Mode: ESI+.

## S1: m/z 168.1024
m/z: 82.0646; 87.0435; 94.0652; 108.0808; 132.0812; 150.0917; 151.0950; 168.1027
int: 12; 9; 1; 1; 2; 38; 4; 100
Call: Likely formula C9H13NO2 ([M+H]+, ion C9H14NO2+). Elutes at 190 s.
Peak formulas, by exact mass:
82.0646: C5H8N+
87.0435: C4H7O2+
132.0812: C9H10N+
150.0917: C9H12NO+
168.1027: precursor

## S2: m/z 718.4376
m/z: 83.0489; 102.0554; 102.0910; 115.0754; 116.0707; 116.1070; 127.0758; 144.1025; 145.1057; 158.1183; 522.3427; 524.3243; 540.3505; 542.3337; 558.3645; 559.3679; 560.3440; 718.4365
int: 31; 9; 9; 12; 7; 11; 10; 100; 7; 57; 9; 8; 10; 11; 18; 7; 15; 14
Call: Likely formula C36H63NO13 ([M+H]+, ion C36H64NO13+). Likely class: Organooxygen compounds. Elutes at 196 s.
Peak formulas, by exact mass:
83.0489: C5H7O+
102.0554: C4H8NO2+
102.0910: C5H12NO+
115.0754: C6H11O2+
116.0707: C5H10NO2+
116.1070: C6H14NO+
127.0758: C7H11O2+
144.1025: C7H14NO2+
158.1183: C8H16NO2+
522.3427: C29H48NO7+
524.3243: C28H46NO8+
542.3337: C28H48NO9+
558.3645: C29H52NO9+
560.3440: C28H50NO10+
718.4365: precursor

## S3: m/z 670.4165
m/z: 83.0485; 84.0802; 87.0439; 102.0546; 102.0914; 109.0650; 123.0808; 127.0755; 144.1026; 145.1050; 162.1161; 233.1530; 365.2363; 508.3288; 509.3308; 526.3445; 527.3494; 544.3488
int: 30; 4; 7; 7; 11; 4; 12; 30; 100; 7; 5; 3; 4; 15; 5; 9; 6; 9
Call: Ion formula C35H60NO11+; adduct and structure open. Likely class: Organooxygen compounds. Elutes at 200 s.
Peak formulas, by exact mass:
83.0485: C5H7O+
87.0439: C4H7O2+
102.0546: C4H8NO2+
102.0914: C5H12NO+
123.0808: C8H11O+
127.0755: C7H11O2+
144.1026: C7H14NO2+
508.3288: C28H46NO7+
544.3488: C28H50NO9+

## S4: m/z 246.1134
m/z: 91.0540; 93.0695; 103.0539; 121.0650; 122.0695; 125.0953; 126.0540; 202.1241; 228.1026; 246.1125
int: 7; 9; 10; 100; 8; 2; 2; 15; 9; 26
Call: Ion formula C14H16NO3+; adduct and structure open. Elutes at 207 s.
Peak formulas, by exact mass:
91.0540: C7H7+
93.0695: C7H9+
103.0539: C8H7+
121.0650: C8H9O+
228.1026: C14H14NO2+
246.1125: precursor

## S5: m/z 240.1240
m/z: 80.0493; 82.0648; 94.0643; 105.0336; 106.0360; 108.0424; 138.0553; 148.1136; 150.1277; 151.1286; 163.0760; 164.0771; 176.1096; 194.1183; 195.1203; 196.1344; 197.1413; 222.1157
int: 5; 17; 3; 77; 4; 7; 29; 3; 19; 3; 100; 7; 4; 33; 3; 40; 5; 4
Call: Likely formula C12H17NO4 ([M+H]+, ion C12H18NO4+). Elutes at 207 s.
Peak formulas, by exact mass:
80.0493: C5H6N+
82.0648: C5H8N+
105.0336: C7H5O+
138.0553: C7H8NO2+
150.1277: C10H16N+
163.0760: C10H11O2+
194.1183: C11H16NO2+
196.1344: C11H18NO2+

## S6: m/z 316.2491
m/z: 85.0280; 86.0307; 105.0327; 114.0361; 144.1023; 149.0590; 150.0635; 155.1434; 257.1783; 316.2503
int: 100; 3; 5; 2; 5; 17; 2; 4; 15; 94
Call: Ion formula C17H34NO4+; adduct and structure open. Likely class: Fatty Acyls. Elutes at 217 s.
Peak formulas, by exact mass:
85.0280: C4H5O2+
105.0327: C7H5O+
144.1023: C7H14NO2+
149.0590: C9H9O2+
155.1434: C10H19O+
316.2503: precursor

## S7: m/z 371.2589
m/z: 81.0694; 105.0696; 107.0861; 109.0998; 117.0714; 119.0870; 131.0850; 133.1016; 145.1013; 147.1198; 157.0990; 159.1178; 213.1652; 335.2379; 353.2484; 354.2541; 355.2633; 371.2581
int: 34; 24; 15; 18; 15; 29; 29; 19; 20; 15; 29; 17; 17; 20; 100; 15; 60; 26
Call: Ion formula C24H35O3+; adduct and structure open. Elutes at 231 s.
Peak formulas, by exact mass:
81.0694: C6H9+
105.0696: C8H9+
107.0861: C8H11+
131.0850: C10H11+
133.1016: C10H13+
145.1013: C11H13+
159.1178: C12H15+
335.2379: C24H31O+
353.2484: C24H33O2+
371.2581: precursor

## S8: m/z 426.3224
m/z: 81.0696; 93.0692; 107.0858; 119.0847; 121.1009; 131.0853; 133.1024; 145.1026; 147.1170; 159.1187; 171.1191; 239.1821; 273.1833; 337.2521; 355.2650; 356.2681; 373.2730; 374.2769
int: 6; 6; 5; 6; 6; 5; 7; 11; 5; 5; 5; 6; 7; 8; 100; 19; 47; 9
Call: cholic acid, CC(CCC(=O)O)C1CCC2C3C(O)CC4CC(O)CCC4(C)C3CC(O)C12C or a close isomer (C24H40O5, [M+NH4]+). Likely class: Steroids and steroid derivatives. Elutes at 238 s.
Peak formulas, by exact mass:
81.0696: C6H9+
93.0692: C7H9+
107.0858: C8H11+
119.0847: C9H11+
121.1009: C9H13+
131.0853: C10H11+
147.1170: C11H15+
337.2521: C24H33O+
355.2650: C24H35O2+
373.2730: C24H37O3+
Candidates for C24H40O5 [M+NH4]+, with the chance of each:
cholic acid, CC(CCC(=O)O)C1CCC2C3C(O)CC4CC(O)CCC4(C)C3CC(O)C12C: 44%
Muricholic acid, CC(CCC(=O)O)C1CCC2C3C(O)C(O)C4CC(O)CCC4(C)C3CCC12C: 10%
CC(CCC(=O)O)C1C(O)CC2C3C(O)CC4CCCCC4(C)C3CC(O)C21C: 7%
CC(CCC(=O)O)C1CC(O)C2C3CCC4CC(O)CCC4(C)C3C(O)CC12C: 5%
1,3,12-Trihydroxycholan-24-oic acid, CC(CCC(=O)O)C1CCC2C3CCC4CC(O)CC(O)C4(C)C3CC(O)C12C: 4%
other: 30%

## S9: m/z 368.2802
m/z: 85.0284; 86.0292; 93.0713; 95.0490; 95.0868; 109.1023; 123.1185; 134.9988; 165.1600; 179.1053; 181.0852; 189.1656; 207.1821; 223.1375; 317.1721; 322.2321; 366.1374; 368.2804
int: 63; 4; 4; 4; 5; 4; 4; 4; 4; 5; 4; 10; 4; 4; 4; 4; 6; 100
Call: Ion formula C21H38NO4+; adduct and structure open. Likely class: Fatty Acyls. Elutes at 249 s.
Peak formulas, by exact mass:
85.0284: C4H5O2+
95.0490: C6H7O+
109.1023: C8H13+
181.0852: C10H13O3+
368.2804: precursor

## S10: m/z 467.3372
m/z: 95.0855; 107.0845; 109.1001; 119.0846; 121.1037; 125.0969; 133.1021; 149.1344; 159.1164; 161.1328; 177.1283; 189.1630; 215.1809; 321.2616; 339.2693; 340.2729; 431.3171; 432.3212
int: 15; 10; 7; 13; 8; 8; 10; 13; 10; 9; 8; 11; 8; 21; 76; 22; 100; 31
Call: Likely formula C27H46O6 ([M+H]+, ion C27H47O6+). Likely class: Steroids and steroid derivatives. Elutes at 255 s.
Peak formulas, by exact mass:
95.0855: C7H11+
125.0969: C8H13O+
133.1021: C10H13+
159.1164: C12H15+
161.1328: C12H17+
177.1283: C12H17O+
339.2693: C24H35O+
431.3171: C27H43O4+
Candidates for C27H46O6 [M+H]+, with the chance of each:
CC(CCC(=O)OCC(O)CO)C1CCC2C3C(O)CC4CC(O)CCC4(C)C3CCC12C (in silico): 7%
CC(CCC(=O)OCC(O)CO)C1CCC2C3CC(O)C4CC(O)CCC4(C)C3CCC12C (in silico): 5%
other: 88%

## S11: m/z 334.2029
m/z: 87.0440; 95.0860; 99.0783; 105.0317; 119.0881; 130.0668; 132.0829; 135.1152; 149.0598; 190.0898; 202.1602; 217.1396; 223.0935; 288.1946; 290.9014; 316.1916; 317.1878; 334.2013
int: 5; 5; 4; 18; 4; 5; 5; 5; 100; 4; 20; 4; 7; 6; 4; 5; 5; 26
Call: Ion formula C19H28NO4+; adduct and structure open. Elutes at 261 s.
Peak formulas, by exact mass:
87.0440: C4H7O2+
95.0860: C7H11+
149.0598: C9H9O2+
202.1602: C14H20N+
316.1916: C19H26NO3+
334.2013: precursor

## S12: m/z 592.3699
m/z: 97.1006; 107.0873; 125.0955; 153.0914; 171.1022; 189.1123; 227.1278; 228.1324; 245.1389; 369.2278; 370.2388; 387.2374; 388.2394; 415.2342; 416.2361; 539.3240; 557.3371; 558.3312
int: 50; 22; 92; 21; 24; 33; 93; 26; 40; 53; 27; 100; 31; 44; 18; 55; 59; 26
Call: Likely formula C29H50O11 ([M+NH4]+, ion C29H54NO11+). Elutes at 264 s.
Peak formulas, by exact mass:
97.1006: C7H13+
125.0955: C8H13O+
153.0914: C9H13O2+
171.1022: C9H15O3+
189.1123: C9H17O4+
227.1278: C12H19O4+
245.1389: C12H21O5+
369.2278: C20H33O6+
387.2374: C20H35O7+
415.2342: C21H35O8+
539.3240: C29H47O9+

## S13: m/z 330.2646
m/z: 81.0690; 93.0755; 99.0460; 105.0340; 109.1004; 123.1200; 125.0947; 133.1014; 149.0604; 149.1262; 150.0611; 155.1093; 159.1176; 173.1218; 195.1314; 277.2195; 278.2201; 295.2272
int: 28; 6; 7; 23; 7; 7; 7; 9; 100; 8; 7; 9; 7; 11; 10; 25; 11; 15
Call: Ion formula C18H36NO4+; adduct and structure open. Elutes at 278 s.
Peak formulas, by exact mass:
81.0690: C6H9+
105.0340: C7H5O+
109.1004: C8H13+
133.1014: C10H13+
149.0604: C9H9O2+
159.1176: C12H15+
295.2272: C18H31O3+

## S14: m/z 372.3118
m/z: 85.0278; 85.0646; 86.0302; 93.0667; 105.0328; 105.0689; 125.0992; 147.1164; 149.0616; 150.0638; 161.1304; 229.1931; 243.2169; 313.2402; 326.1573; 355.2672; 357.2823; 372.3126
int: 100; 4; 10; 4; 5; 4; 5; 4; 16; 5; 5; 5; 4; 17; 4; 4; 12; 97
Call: Ion formula C21H42NO4+; adduct and structure open. Likely class: Fatty Acyls. Elutes at 287 s.
Peak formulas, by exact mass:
85.0278: C4H5O2+
85.0646: C5H9O+
105.0328: C7H5O+
372.3126: precursor

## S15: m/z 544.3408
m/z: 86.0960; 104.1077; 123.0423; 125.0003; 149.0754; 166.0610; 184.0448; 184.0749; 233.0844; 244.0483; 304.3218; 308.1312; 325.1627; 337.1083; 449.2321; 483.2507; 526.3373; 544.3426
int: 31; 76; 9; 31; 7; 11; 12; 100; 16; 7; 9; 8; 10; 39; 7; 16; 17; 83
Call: Level 3: LPC 20:4 | C28H50NO7P | [M+H]+. Double-bond position and branching are not determined. Elutes at 298 s.
Peak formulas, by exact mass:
86.0960: C5H12N+
104.1077: C5H14NO+
125.0003: C2H6O4P+
233.0844: C16H11NO+•
544.3426: precursor

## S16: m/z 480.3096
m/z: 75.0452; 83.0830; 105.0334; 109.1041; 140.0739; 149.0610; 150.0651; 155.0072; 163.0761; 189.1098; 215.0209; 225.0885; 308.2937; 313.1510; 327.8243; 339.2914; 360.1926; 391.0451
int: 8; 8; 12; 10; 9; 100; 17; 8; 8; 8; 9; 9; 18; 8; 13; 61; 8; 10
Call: Level 3: LPE 18:1 | C23H46NO7P | [M+H]+. Elutes at 319 s.
Peak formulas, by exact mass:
105.0334: C7H5O+
163.0761: C10H11O2+
225.0885: C8H18O5P+

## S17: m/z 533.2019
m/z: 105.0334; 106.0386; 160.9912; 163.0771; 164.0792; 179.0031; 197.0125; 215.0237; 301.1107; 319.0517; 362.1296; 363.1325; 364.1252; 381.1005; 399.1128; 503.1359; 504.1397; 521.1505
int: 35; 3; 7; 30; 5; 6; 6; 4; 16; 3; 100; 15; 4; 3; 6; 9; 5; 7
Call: Unknown. Elutes at 331 s.

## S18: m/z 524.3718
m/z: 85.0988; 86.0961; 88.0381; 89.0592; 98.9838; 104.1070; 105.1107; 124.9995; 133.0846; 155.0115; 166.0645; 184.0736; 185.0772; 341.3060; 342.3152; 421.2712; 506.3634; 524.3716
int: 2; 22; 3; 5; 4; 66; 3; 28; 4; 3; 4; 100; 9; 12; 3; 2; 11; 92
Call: Lipid: LPC 18:0 (C26H54NO7P, [M+H]+). Branching and the place of the chain on the backbone are not determined. Elutes at 351 s.
Peak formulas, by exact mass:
86.0961: C5H12N+
98.9838: H4O4P+
104.1070: C5H14NO+
124.9995: C2H6O4P+
184.0736: C5H15NO4P+
341.3060: C21H41O3+
506.3634: C26H53NO6P+
524.3716: precursor

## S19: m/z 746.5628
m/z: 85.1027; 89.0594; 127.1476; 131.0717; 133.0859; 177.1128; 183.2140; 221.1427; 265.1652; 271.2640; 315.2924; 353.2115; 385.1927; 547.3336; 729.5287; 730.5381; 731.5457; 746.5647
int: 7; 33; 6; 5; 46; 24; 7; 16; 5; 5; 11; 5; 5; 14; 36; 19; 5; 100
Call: Ion formula C37H80NO13+; adduct and structure open. Likely class: Organooxygen compounds. Elutes at 367 s.
Peak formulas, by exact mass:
89.0594: C4H9O2+
127.1476: C9H19+
133.0859: C6H13O3+
177.1128: C8H17O4+
265.1652: C12H25O6+
271.2640: C17H35O2+
315.2924: C22H37N+•
353.2115: C23H29O3+
547.3336: C24H51O13+
746.5647: precursor

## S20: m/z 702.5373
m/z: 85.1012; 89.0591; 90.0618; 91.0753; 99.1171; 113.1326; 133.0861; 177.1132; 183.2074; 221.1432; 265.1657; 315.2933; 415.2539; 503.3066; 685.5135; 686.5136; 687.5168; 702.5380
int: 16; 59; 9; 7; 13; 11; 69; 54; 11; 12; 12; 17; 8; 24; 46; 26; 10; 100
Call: Ion formula C35H76NO12+; adduct and structure open. Likely class: Organooxygen compounds. Elutes at 370 s.
Peak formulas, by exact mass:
85.1012: C6H13+
89.0591: C4H9O2+
91.0753: C4H11O2+
99.1171: C7H15+
113.1326: C8H17+
133.0861: C6H13O3+
177.1132: C8H17O4+
265.1657: C12H25O6+
315.2933: C22H37N+•
415.2539: C18H39O10+
503.3066: C22H47O12+
685.5135: C35H73O12+
702.5380: precursor

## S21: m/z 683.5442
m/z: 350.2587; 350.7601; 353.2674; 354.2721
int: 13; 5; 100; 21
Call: Ion formula C38H76NaO8+; adduct and structure open. Elutes at 395 s.
Peak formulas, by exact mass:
353.2674: C19H38NaO4+

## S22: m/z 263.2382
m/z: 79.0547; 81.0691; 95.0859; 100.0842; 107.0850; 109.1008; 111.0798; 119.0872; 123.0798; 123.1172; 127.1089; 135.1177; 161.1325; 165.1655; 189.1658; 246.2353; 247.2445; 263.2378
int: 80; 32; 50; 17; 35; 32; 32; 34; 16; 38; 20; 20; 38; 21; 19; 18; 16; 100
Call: Ion formula C18H31O+; adduct and structure open. Possibly formed in the source. Elutes at 411 s.
Peak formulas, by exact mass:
79.0547: C6H7+
81.0691: C6H9+
95.0859: C7H11+
107.0850: C8H11+
109.1008: C8H13+
111.0798: C7H11O+
123.0798: C8H11O+
123.1172: C9H15+
135.1177: C10H15+
161.1325: C12H17+
246.2353: C18H30+•
263.2378: precursor

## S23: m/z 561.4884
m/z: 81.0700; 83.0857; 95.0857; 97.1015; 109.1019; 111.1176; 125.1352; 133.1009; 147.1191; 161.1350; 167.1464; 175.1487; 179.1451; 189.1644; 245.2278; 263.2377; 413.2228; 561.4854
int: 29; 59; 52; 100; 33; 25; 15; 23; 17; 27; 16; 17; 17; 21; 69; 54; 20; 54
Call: Ion formula C36H65O4+; adduct and structure open. Likely class: Fatty Acyls. Elutes at 412 s.
Peak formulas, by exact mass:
81.0700: C6H9+
83.0857: C6H11+
95.0857: C7H11+
97.1015: C7H13+
109.1019: C8H13+
111.1176: C8H15+
133.1009: C10H13+
175.1487: C13H19+
189.1644: C14H21+
245.2278: C18H29+
263.2377: C18H31O+
561.4854: precursor

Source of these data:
Organism or sample type: Homo sapiens
Instrument: maXis
Study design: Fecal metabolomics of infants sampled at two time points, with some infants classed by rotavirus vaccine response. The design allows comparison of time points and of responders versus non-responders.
Sample metadata: clinical group: rotavirus vaccine non-responder; recent antibiotic use: <1 week; extract: ethanol extraction; material: stool
Study: CMI - UVA Fecal Metabolomics 10.11.2018
Repository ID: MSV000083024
